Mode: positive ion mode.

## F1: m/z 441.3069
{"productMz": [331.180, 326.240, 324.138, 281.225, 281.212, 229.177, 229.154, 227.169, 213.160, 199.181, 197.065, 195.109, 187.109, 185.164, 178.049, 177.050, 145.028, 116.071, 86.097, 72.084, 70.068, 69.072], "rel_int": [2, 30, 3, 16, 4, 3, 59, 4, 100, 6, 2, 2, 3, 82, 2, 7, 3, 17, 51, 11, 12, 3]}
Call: Likely formula C22H40N4O5 ([M+H]+, ion C22H41N4O5+). (p = 0.96). It comes off at 12.6 min.
Peaks: m/z 86.097 C5H12N+; m/z 116.071 C5H10NO2+; m/z 177.050 C5H9N2O5+; m/z 185.164 C10H21N2O+; m/z 199.181 C11H23N2O+; m/z 213.160 C11H21N2O2+; m/z 229.154 C11H21N2O3+; m/z 281.212 C17H29O3+

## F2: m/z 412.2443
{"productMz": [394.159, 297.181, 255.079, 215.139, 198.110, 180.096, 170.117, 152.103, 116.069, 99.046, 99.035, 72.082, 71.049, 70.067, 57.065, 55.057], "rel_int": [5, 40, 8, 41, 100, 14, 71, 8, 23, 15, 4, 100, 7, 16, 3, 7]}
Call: Composition C20H34N3O6+; not identified further. Likely class: Carboxylic acids and derivatives. (p = 0.98). It comes off at 12.3 min.
Peaks: m/z 71.049 C4H7O+; m/z 72.082 C4H10N+; m/z 152.103 C4H14N3O3+; m/z 170.117 C9H16NO2+; m/z 198.110 C5H16N3O5+; m/z 215.139 C10H19N2O3+; m/z 297.181 C15H25N2O4+

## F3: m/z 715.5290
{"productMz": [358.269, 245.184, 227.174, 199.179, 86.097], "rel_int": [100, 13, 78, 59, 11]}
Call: Composition C36H71N6O8+; not identified further. (p = 0.97). It comes off at 12.5 min.
Peaks: m/z 86.097 C5H12N+

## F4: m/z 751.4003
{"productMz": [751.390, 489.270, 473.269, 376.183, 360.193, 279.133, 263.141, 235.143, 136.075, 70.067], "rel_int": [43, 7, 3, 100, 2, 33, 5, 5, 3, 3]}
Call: Likely formula C39H54N6O9 ([M+H]+, ion C39H55N6O9+). Likely class: Polypeptides. (p = 0.96). It comes off at 12.6 min.
Peaks: m/z 263.141 C14H19N2O3+; m/z 279.133 C14H19N2O4+
Ranked candidates for C39H54N6O9 [M+H]+: 0.07 CCC(C)C(NC(=O)C(NC(=O)C(N)Cc1ccc(O)cc1)C(C)C)C(=O)N1CCCC1C(=O)N1CCCC1C(=O)NC(Cc1ccc(O)cc1)C(=O)O (in silico); 0.06 CC(C)CC(NC(=O)C(NC(=O)C(N)Cc1ccc(O)cc1)C(C)C)C(=O)N1CCCC1C(=O)N1CCCC1C(=O)NC(Cc1ccc(O)cc1)C(=O)O (in silico); 0.87 something else

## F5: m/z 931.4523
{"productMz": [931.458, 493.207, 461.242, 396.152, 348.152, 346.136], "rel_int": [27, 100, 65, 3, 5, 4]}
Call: No annotation. It comes off at 12.3 min.

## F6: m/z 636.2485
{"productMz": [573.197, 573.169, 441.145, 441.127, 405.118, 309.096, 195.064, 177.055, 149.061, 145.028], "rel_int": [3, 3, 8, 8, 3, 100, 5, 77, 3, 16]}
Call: Likely formula C27H38O16 ([M+NH4]+, ion C27H42NO16+). Likely class: Cinnamic acids and derivatives. (p = 0.98). It comes off at 12.6 min.
Peaks: m/z 145.028 C9H5O2+; m/z 177.055 C10H9O3+; m/z 195.064 C10H11O4+; m/z 309.096 C15H17O7+; m/z 441.145 C13H29O16+

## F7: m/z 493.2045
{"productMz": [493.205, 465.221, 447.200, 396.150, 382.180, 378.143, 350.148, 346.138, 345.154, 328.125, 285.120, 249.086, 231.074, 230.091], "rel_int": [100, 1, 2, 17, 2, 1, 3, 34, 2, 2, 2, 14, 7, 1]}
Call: Likely formula C24H30N4O6 ([M+Na]+, ion C24H30N4NaO6+). Likely class: Polypeptides. (p = 0.99). It comes off at 12.3 min.
Peaks: m/z 231.074 C10H12N2NaO3+; m/z 249.086 C10H14N2NaO4+; m/z 350.148 C18H21N3NaO3+; m/z 447.200 C23H28N4NaO4+ loss of CH2O2; m/z 493.205 C24H30N4NaO6+ (precursor)
Ranked candidates for C24H30N4O6 [M+Na]+: 0.07 O=C1CCC(C(=O)N2CCCC2C(=O)NC(Cc2ccccc2)C(=O)N2CCCC2C(=O)O)N1 (in silico); 0.07 O=C1CCC(C(=O)N2CCCC2C(=O)N2CCCC2C(=O)NC(Cc2ccccc2)C(=O)O)N1 (in silico); 0.86 something else

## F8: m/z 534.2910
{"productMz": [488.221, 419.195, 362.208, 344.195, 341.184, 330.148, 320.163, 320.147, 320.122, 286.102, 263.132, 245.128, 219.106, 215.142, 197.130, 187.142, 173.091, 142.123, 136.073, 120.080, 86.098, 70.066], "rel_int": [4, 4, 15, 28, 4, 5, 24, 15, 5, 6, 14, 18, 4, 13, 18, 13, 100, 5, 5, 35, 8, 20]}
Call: Likely formula C26H39N5O7 ([M+H]+, ion C26H40N5O7+). (p = 0.90). It comes off at 12.2 min.
Peaks: m/z 86.098 C5H12N+; m/z 136.073 C3H10N3O3+; m/z 142.123 C8H16NO+; m/z 197.130 C10H17N2O2+; m/z 215.142 C13H17N3+•; m/z 245.128 C14H17N2O2+; m/z 263.132 C18H17NO+•; m/z 286.102 C11H16N3O6+; m/z 320.122 C10H18N5O7+; m/z 320.147 C12H22N3O7+; m/z 362.208 C19H28N3O4+
Ranked candidates for C26H39N5O7 [M+H]+: 0.16 CC(C)CC(N)C(=O)NC(C(=O)NC(Cc1ccccc1)C(=O)N1CCCC1C(=O)NCC(=O)O)C(C)O; 0.84 something else

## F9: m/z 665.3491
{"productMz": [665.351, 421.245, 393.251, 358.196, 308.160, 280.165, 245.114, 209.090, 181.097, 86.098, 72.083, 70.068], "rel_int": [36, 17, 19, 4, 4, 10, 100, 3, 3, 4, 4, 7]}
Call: Likely formula C31H48N6O10 ([M+H]+, ion C31H49N6O10+). Likely class: Polypeptides. (p = 0.99). It comes off at 12.1 min.
Peaks: m/z 86.098 C5H12N+; m/z 280.165 C14H22N3O3+; m/z 665.351 C31H49N6O10+ (precursor)

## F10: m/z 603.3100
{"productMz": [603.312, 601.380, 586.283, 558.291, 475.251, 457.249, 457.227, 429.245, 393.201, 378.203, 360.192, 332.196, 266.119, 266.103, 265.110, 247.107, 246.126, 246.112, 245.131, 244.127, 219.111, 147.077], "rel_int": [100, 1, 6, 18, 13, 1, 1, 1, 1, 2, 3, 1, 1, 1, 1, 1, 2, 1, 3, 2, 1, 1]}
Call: Likely formula C27H44N6O8 ([M+Na]+, ion C27H44N6NaO8+). Likely class: Polypeptides. Another ion of the same compound would help confirm this. (p = 0.92). It comes off at 12.1 min.
Peaks: m/z 219.111 C10H16N2NaO2+; m/z 246.112 C14H16NO3+; m/z 246.126 C16H17NNa+; m/z 266.119 C17H16NO2+; m/z 558.291 C26H41N5NaO7+ loss of CH3NO; m/z 586.283 C27H41N5NaO8+ loss of NH3; m/z 603.312 C27H44N6NaO8+ (precursor)

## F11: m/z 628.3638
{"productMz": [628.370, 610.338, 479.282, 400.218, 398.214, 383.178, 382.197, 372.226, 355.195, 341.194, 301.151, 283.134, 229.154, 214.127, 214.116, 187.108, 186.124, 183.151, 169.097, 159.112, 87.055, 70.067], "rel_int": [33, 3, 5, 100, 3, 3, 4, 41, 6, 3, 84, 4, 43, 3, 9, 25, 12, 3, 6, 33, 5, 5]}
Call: Likely formula C28H49N7O9 ([M+H]+, ion C28H50N7O9+). (p = 0.98). It comes off at 12.3 min.
Peaks: m/z 87.055 C3H7N2O+; m/z 159.112 C7H15N2O2+; m/z 169.097 C8H13N2O2+; m/z 186.124 C8H16N3O2+; m/z 187.108 C8H15N2O3+; m/z 229.154 C11H21N2O3+; m/z 372.226 C16H30N5O5+; m/z 382.197 C18H28N3O6+; m/z 479.282 C19H39N6O8+; m/z 628.370 C28H50N7O9+ (precursor)

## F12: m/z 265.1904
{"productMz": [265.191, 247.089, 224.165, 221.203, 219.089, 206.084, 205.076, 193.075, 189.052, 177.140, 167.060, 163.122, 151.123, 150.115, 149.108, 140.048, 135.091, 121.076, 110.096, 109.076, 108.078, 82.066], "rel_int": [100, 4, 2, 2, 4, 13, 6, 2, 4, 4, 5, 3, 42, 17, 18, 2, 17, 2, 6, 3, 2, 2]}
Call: Composition C15H25N2O2+; not identified further. (p = 1.00). It comes off at 12.3 min.
Peaks: m/z 82.066 C5H8N+; m/z 109.076 C6H9N2+; m/z 110.096 C7H12N+; m/z 121.076 C7H9N2+; m/z 135.091 C8H11N2+; m/z 149.108 C9H13N2+; m/z 150.115 C9H14N2+•; m/z 151.123 C9H15N2+; m/z 163.122 C10H15N2+; m/z 177.140 C11H17N2+ loss of C4H8O2; m/z 221.203 C14H25N2+ loss of CO2; m/z 224.165 C13H22NO2+ loss of C2H3N; m/z 265.191 C15H25N2O2+ (precursor)

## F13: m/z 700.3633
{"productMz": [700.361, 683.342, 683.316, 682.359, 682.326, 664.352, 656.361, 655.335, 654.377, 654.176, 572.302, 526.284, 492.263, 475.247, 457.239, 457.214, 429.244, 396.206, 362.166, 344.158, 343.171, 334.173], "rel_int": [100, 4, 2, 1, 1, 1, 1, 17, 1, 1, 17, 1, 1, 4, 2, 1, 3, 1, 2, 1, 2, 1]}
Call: Likely formula C32H51N7O9 ([M+Na]+, ion C32H51N7NaO9+). Likely class: Polypeptides. Another ion of the same compound would help confirm this. (p = 0.92). It comes off at 12.6 min.
Peaks: m/z 682.359 C32H49N7NaO8+ loss of H2O; m/z 683.342 C32H48N6NaO9+ loss of NH3; m/z 700.361 C32H51N7NaO9+ (precursor)

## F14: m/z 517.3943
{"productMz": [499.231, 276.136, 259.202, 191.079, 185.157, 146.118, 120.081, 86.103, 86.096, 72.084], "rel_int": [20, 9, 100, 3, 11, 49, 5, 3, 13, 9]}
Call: Composition C26H53N4O6+; not identified further. Likely class: Carboxylic acids and derivatives. (p = 0.98). It comes off at 12.7 min.
Peaks: m/z 86.096 C5H12N+; m/z 120.081 C8H10N+; m/z 146.118 C7H16NO2+; m/z 259.202 C13H27N2O3+

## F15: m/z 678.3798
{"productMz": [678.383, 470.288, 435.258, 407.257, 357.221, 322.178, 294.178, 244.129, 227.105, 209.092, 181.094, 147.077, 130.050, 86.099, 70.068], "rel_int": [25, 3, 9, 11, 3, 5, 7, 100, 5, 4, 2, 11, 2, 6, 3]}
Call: Likely formula C32H51N7O9 ([M+H]+, ion C32H52N7O9+). Likely class: Polypeptides. (p = 0.97). It comes off at 12.6 min.
Peaks: m/z 147.077 C5H11N2O3+; m/z 209.092 C10H13N2O3+; m/z 227.105 C11H11N6+; m/z 244.129 C10H18N3O4+; m/z 294.178 C10H24N5O5+; m/z 678.383 C32H52N7O9+ (precursor)

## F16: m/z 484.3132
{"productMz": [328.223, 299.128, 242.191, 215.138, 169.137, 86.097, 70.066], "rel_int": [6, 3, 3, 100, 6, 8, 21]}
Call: Likely formula C23H41N5O6 ([M+H]+, ion C23H42N5O6+). Likely class: Polypeptides. (p = 0.98). It comes off at 12.7 min.
Peaks: m/z 86.097 C5H12N+; m/z 328.223 C16H30N3O4+

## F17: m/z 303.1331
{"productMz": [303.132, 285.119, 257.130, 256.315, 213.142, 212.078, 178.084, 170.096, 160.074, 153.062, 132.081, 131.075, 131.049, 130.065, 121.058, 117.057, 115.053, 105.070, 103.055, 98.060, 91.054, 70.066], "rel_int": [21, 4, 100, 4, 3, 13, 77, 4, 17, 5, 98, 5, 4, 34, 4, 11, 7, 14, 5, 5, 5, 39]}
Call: Likely formula C16H18N2O4 ([M+H]+, ion C16H19N2O4+). Likely class: Carboxylic acids and derivatives. (p = 0.99). It comes off at 12.3 min.
Peaks: m/z 91.054 C7H7+; m/z 98.060 C5H8NO+; m/z 103.055 C8H7+; m/z 105.070 C8H9+; m/z 115.053 C9H7+; m/z 117.057 C8H7N+•; m/z 130.065 C9H8N+; m/z 131.049 C9H7O+; m/z 132.081 C9H10N+; m/z 212.078 C9H12N2O4+•; m/z 257.130 C15H17N2O2+ loss of CH2O2; m/z 303.132 C16H19N2O4+ (precursor)
Ranked candidates for C16H18N2O4 [M+H]+: 0.16 O=C(O)CN1C(=O)C2CCCN2C(=O)C1Cc1ccccc1 (in silico); 0.84 something else

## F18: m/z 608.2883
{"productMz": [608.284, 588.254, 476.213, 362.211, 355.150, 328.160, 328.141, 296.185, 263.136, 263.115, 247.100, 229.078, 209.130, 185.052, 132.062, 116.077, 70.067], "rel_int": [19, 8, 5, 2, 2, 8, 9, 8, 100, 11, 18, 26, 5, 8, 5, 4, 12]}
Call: No confident match or formula. It comes off at 12.5 min.

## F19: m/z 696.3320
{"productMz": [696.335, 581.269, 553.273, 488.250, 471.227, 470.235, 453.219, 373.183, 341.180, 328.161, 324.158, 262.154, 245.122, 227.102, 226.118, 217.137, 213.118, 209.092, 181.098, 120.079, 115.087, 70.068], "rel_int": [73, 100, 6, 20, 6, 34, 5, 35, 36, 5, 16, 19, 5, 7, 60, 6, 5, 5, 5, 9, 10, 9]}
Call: Likely formula C34H45N7O9 ([M+H]+, ion C34H46N7O9+). Likely class: Polypeptides. (p = 0.98). It comes off at 12.3 min.
Peaks: m/z 115.087 C5H11N2O+; m/z 181.098 C9H13N2O2+; m/z 209.092 C10H13N2O3+; m/z 227.102 C10H15N2O4+; m/z 453.219 C29H29N2O3+; m/z 581.269 C29H37N6O7+; m/z 696.335 C34H46N7O9+ (precursor)
Ranked candidates for C34H45N7O9 [M+H]+: 0.18 NC(=O)CCC(NC(=O)C1CCCN1C(=O)C(Cc1ccccc1)NC(=O)C1CCCN1C(=O)C1CCC(=O)N1)C(=O)N1CCCC1C(=O)O (in silico); 0.82 something else

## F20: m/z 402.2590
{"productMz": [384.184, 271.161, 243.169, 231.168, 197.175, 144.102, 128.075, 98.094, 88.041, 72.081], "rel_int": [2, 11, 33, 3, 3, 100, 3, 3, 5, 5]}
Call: Likely formula C19H35N3O6 ([M+H]+, ion C19H36N3O6+). Likely class: Carboxylic acids and derivatives. (p = 0.98). It comes off at 12.6 min.
Peaks: m/z 72.081 C4H10N+; m/z 144.102 C7H14NO2+; m/z 243.169 C12H23N2O3+

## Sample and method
Source given for the study: vinegar
Mass spectrometer: Agilent 5977B,  TripleTOF5600
Run details: material: commercial vinegar
Project: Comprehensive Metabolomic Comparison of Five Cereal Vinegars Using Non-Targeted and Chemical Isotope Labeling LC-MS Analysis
Keywords: GC-MS, LC-MS
